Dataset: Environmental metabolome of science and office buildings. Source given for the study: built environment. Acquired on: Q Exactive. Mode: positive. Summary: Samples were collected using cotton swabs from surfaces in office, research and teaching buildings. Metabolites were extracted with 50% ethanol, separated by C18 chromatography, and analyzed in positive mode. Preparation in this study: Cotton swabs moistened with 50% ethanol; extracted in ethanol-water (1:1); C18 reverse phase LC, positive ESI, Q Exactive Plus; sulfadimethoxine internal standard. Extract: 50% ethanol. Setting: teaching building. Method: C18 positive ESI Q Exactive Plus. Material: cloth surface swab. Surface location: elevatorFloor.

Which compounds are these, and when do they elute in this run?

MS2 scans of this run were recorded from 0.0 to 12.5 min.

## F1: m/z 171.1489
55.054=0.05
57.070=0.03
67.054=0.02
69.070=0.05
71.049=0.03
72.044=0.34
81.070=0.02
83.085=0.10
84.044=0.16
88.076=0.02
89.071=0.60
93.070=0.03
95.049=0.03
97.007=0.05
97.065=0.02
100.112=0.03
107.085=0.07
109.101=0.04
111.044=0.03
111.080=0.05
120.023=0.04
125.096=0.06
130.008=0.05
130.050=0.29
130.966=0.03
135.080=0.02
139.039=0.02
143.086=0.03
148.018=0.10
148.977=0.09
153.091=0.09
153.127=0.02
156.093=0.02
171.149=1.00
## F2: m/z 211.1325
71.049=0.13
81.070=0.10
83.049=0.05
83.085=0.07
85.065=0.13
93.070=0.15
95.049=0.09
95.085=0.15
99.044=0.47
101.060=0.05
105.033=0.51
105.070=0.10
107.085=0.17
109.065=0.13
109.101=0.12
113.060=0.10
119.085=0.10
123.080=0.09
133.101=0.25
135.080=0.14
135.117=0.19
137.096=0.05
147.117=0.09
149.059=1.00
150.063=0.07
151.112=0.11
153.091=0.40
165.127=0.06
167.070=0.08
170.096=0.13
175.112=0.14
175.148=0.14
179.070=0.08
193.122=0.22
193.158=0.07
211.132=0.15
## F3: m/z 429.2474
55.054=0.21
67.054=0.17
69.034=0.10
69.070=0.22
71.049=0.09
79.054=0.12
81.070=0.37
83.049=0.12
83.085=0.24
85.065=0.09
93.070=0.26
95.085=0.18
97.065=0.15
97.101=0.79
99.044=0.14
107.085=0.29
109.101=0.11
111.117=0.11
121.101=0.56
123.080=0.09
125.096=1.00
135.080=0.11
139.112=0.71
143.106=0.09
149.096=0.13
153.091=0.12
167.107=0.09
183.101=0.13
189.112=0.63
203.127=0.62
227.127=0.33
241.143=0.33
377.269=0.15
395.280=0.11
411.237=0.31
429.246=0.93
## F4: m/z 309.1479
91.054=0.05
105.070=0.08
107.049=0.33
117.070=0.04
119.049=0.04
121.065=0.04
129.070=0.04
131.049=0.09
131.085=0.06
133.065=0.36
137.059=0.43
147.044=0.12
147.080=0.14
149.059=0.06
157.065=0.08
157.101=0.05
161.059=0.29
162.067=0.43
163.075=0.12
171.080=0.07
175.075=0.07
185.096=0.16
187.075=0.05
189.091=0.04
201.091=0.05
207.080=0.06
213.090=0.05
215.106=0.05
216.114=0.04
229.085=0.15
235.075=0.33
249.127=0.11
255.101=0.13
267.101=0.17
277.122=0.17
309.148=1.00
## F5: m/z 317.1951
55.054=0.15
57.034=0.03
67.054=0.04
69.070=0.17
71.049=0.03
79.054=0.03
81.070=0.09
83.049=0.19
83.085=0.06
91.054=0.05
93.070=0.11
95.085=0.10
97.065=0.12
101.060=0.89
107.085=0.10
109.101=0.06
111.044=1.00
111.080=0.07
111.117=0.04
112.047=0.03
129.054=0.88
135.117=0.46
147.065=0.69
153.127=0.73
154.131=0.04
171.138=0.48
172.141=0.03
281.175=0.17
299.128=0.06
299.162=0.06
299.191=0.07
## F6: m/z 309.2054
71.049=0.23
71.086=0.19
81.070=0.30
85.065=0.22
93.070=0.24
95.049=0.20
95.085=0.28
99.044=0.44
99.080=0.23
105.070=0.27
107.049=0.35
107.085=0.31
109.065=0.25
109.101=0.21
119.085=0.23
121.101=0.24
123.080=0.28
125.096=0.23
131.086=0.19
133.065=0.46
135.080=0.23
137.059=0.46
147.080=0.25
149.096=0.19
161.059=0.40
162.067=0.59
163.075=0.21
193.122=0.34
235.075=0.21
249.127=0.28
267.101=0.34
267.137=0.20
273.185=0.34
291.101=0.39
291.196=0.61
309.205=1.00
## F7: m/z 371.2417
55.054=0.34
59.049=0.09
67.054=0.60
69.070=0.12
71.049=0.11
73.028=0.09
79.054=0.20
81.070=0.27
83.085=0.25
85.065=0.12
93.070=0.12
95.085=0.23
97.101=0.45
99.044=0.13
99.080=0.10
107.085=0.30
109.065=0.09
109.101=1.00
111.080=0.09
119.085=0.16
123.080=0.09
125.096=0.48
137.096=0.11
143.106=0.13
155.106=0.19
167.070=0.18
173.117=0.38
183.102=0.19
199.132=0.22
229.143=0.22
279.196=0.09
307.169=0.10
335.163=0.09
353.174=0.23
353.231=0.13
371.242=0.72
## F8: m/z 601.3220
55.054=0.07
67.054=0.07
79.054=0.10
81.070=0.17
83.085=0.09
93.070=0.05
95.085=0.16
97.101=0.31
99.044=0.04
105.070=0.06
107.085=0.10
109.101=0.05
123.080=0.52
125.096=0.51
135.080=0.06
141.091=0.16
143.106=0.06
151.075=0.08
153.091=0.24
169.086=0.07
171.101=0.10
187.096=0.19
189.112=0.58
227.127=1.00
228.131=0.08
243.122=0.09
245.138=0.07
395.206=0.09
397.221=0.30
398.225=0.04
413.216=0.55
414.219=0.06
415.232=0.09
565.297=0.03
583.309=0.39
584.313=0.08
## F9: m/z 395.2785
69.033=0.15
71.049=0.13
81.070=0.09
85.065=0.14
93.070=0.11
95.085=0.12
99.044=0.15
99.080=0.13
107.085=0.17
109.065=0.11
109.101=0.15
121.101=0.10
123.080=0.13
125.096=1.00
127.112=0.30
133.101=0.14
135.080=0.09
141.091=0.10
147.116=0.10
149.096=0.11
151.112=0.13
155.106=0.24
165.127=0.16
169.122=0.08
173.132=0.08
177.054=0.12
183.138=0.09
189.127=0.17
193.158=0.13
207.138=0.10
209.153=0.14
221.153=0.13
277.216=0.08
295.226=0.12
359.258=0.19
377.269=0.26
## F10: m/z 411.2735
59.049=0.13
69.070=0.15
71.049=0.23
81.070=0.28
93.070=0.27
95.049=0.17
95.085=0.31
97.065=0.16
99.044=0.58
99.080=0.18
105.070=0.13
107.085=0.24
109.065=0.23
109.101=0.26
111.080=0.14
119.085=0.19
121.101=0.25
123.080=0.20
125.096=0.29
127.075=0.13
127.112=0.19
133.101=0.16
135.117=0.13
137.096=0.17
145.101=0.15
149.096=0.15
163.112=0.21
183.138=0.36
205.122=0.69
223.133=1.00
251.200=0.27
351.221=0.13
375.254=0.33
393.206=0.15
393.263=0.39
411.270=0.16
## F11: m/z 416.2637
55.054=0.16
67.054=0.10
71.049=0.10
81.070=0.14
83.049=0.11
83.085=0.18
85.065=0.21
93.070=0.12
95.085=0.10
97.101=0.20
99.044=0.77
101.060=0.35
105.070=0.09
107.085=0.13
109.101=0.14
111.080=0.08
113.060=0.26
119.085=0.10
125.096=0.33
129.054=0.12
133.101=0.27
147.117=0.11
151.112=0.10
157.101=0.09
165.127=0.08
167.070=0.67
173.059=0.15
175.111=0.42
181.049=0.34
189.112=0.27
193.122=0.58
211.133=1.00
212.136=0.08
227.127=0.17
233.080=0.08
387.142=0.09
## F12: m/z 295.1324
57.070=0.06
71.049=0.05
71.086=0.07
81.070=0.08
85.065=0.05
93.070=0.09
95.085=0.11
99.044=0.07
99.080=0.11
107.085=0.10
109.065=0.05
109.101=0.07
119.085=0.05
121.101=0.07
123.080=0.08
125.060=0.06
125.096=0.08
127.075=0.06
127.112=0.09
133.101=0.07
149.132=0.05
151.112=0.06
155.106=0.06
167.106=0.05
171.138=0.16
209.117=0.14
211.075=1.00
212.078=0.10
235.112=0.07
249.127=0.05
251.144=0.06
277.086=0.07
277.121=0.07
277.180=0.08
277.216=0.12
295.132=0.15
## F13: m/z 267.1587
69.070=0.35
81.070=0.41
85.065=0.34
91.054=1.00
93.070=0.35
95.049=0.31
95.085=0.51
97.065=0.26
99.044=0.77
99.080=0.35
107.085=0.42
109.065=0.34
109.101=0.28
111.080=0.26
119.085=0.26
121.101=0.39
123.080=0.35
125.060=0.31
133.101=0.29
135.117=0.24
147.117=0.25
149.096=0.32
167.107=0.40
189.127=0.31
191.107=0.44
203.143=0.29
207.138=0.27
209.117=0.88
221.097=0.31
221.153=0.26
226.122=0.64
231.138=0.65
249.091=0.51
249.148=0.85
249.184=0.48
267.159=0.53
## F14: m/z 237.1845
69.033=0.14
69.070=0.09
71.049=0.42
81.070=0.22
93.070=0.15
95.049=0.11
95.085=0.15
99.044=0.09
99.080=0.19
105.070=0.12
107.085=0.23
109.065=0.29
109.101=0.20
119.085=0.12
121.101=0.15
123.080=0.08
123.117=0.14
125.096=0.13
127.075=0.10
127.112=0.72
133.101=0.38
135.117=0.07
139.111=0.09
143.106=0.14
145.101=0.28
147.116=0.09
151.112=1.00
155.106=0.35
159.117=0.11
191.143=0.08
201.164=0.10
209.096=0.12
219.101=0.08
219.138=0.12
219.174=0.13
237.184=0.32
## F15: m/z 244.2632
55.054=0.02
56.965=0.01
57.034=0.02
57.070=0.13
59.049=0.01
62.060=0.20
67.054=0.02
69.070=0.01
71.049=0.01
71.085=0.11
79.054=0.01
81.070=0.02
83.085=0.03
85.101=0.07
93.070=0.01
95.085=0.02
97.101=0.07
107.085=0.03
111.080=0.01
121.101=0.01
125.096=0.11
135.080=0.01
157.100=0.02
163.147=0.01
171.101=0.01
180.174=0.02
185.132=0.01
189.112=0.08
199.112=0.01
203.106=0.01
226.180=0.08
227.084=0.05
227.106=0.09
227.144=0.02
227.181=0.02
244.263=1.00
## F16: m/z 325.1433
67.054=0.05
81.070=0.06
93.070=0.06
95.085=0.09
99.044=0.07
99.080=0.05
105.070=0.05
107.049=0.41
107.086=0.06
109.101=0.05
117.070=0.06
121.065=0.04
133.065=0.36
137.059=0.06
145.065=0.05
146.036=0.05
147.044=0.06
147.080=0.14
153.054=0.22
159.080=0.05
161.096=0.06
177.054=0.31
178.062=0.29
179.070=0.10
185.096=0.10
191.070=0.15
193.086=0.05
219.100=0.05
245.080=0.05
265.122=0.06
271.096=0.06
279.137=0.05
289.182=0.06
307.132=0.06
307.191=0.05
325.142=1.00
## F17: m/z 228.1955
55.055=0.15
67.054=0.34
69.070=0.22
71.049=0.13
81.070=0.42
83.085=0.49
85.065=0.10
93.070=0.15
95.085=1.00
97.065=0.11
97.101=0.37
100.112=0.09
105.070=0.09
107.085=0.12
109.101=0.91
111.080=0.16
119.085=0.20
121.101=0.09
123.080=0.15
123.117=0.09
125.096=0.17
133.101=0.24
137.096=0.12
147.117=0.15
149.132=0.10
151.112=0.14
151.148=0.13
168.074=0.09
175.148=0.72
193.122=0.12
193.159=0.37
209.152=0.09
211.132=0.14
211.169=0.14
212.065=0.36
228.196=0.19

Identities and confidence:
F1 (171.1489): Ion C9H19N2O+, likely [M+H]+ of C9H18N2O; structure open. (p = 0.91). Retention time: 315 s.
Candidates for C9H18N2O [M+H]+, with the chance of each: 3-Cyclohexyl-1,1-dimethylurea, CN(C)C(=O)NC1CCCCC1, p=14%; not listed, p=86%
F2 (211.1325): Composition C12H19O3+; not identified further. Retention time: 290 s.
F3 (429.2474): Composition C22H37O8+; not identified further. Retention time: 301 s.
F4 (309.1479): Composition C20H21O3+; not identified further. Retention time: 318 s.
F5 (317.1951): Peaks explained: 153.127 C10H17O+, 147.065 C6H11O4+, 129.054 C6H9O3+, 101.060 C5H9O2+. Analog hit: 3-hydroxydecanoyl glutamic acid | CCCCCCCC(O)CC(=O)NC(CCC(=O)O)C(=O)O | [M+H]+ | delta -0.9952 | +CH -N. Likely C16H28O6, observed as [M+H]+. The scaffold is a hypothesis. Retention time: 302 s.
F6 (309.2054): Best ion formula, uncertain: C18H29O4+. (p = 0.81). Retention time: 305 s.
F7 (371.2417): Assigned ions: 173.117 C9H17O3+, 125.096 C8H13O+, 109.101 C8H13+, 97.101 C7H13+, 67.054 C5H7+, 55.054 C4H7+. Ion C20H35O6+, likely [M+H]+ of C20H34O6; structure open. (p = 0.80). Retention time: 295 s.
F8 (601.3220): Ion C30H49O12+, likely [M+H]+ of C30H48O12; structure open. Retention time: 338 s.
F9 (395.2785): Composition C23H39O5+; not identified further. Retention time: 309 s.
F10 (411.2735): Composition C23H39O6+; not identified further. Retention time: 325 s.
F11 (416.2637): Best ion formula, uncertain: C21H38NO7+. Retention time: 306 s.
F12 (295.1324): Best ion formula, uncertain: C19H19O3+. (p = 0.56). Retention time: 307 s.
F13 (267.1587): Composition C15H23O4+; not identified further. Retention time: 314 s.
F14 (237.1845): Composition C15H25O2+; not identified further. Retention time: 315 s.
F15 (244.2632): Ion C15H34NO+, likely [M+H]+ of C15H33NO; structure open. Retention time: 320 s.
Candidates for C15H33NO [M+H]+, with the chance of each: 2-(tridecan-2-ylamino)ethanol, CCCCCCCCCCCC(C)NCCO, p=23%; not listed, p=77%
F16 (325.1433): Peaks explained: 191.070 C11H11O3+, 177.054 C10H9O3+, 153.054 C8H9O3+, 147.080 C10H11O+, 133.065 C9H9O+, 107.049 C7H7O+. Composition C20H21O4+; not identified further. (p = 0.99). Retention time: 299 s.
F17 (228.1955): Composition C13H26NO2+; not identified further. Retention time: 292 s.
